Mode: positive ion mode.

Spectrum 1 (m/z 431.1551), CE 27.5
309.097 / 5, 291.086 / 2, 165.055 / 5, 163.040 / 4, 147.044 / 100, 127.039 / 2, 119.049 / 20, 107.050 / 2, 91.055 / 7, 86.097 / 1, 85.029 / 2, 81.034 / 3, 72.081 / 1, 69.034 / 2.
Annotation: Likely formula C19H26O11 ([M+H]+, ion C19H27O11+).
Candidates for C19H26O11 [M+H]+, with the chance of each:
O=C(C=Cc1ccc(O)cc1)OCC1OC(OCC(O)C(O)CO)C(O)C(O)C1O (in silico) (0.13)
none of these (0.87)
Peaks:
91.055: C7H7+
119.049: C8H7O+
147.044: C9H7O2+
165.055: C9H9O3+
309.097: C15H17O7+

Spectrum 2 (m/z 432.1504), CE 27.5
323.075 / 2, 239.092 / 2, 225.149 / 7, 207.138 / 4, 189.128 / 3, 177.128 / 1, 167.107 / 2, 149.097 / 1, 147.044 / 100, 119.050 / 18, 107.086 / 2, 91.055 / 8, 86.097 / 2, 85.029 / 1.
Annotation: Likely formula C18H22O11 ([M+NH4]+, ion C18H26NO11+). Class: Organooxygen compounds.
Candidates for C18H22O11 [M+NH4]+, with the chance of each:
O=C(C=Cc1ccc(OC2OC(C(=O)O)C(O)C(O)C2O)cc1)OCC(O)CO (in silico) (0.14)
none of these (0.86)
Peaks:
91.055: C7H7+
119.050: C8H7O+
147.044: C9H7O2+
225.149: C13H21O3+

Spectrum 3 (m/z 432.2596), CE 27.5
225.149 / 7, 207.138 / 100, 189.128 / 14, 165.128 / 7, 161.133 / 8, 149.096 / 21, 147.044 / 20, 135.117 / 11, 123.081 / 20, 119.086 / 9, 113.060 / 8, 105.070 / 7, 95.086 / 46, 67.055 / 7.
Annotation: Likely formula C21H34O8 ([M+NH4]+, ion C21H38NO8+).
Peaks:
67.055: C5H7+
95.086: C7H11+
105.070: C8H9+
113.060: C6H9O2+
119.086: C9H11+
123.081: C8H11O+
135.117: C10H15+
147.044: C9H7O2+
149.096: C10H13O+
161.133: C12H17+
165.128: C11H17O+
189.128: C13H17O+
207.138: C13H19O2+
225.149: C13H21O3+

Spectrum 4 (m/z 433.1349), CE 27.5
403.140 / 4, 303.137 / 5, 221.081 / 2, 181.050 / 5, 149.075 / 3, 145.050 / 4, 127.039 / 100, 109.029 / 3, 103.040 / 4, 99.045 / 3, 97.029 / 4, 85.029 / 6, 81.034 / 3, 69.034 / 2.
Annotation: Licoagroside B, C18H24O12, [M+H]+, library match (level 2). SMILES Cc1occc(=O)c1OC1OC(COC(=O)CC(C)(O)CC(=O)O)C(O)C(O)C1O A positional isomer or stereoisomer could give the same spectrum.
Peaks:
81.034: C5H5O+
85.029: C4H5O2+
97.029: C5H5O2+
99.045: C5H7O2+
103.040: C4H7O3+
109.029: C6H5O2+
127.039: C6H7O3+
145.050: C6H9O4+

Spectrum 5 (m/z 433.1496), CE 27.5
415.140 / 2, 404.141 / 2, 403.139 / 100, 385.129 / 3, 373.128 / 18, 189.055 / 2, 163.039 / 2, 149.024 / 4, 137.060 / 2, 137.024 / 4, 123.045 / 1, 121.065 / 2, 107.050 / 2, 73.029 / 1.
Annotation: Ion formula probably C22H25O9+.
Peaks:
149.024: C8H5O3+
373.128: C20H21O7+ loss of C2H4O2
403.139: C21H23O8+ loss of CH2O

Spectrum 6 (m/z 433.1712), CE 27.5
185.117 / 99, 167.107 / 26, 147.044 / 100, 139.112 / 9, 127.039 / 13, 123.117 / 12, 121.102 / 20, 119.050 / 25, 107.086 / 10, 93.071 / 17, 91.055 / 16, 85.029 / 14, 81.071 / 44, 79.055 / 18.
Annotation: Likely formula C19H28O11 ([M+H]+, ion C19H29O11+).
Peaks:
79.055: C6H7+
81.071: C6H9+
85.029: C4H5O2+
91.055: C7H7+
93.071: C7H9+
107.086: C8H11+
119.050: C8H7O+
121.102: C9H13+
123.117: C9H15+
127.039: C6H7O3+
139.112: C9H15O+
147.044: C9H7O2+
167.107: C10H15O2+
185.117: C10H17O3+

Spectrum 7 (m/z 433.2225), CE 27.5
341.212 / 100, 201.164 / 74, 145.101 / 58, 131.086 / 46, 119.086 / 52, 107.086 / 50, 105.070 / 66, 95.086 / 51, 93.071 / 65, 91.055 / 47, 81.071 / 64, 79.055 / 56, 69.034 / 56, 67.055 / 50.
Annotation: The ion is C24H33O7+.
Peaks:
67.055: C5H7+
69.034: C4H5O+
79.055: C6H7+
81.071: C6H9+
91.055: C7H7+
93.071: C7H9+
95.086: C7H11+
105.070: C8H9+
107.086: C8H11+
119.086: C9H11+
131.086: C10H11+
145.101: C11H13+
201.164: C15H21+
341.212: C22H29O3+ loss of C2H4O4

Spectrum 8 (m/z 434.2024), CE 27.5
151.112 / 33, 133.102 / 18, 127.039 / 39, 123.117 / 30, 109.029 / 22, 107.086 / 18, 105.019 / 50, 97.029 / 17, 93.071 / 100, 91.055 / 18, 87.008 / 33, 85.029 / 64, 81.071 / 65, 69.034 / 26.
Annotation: Likely formula C19H28O10 ([M+NH4]+, ion C19H32NO10+).
Peaks:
69.034: C4H5O+
81.071: C6H9+
85.029: C4H5O2+
87.008: C3H3O3+
91.055: C7H7+
93.071: C7H9+
97.029: C5H5O2+
105.019: C3H5O4+
107.086: C8H11+
109.029: C6H5O2+
123.117: C9H15+
127.039: C6H7O3+
133.102: C10H13+
151.112: C10H15O+

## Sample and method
Source given for the study: Forsythia viridissima
Mass spectrometer: Q Exactive
Title: Reference metabolome of Forsythia viridissima, several tissues, redundant spectra removed
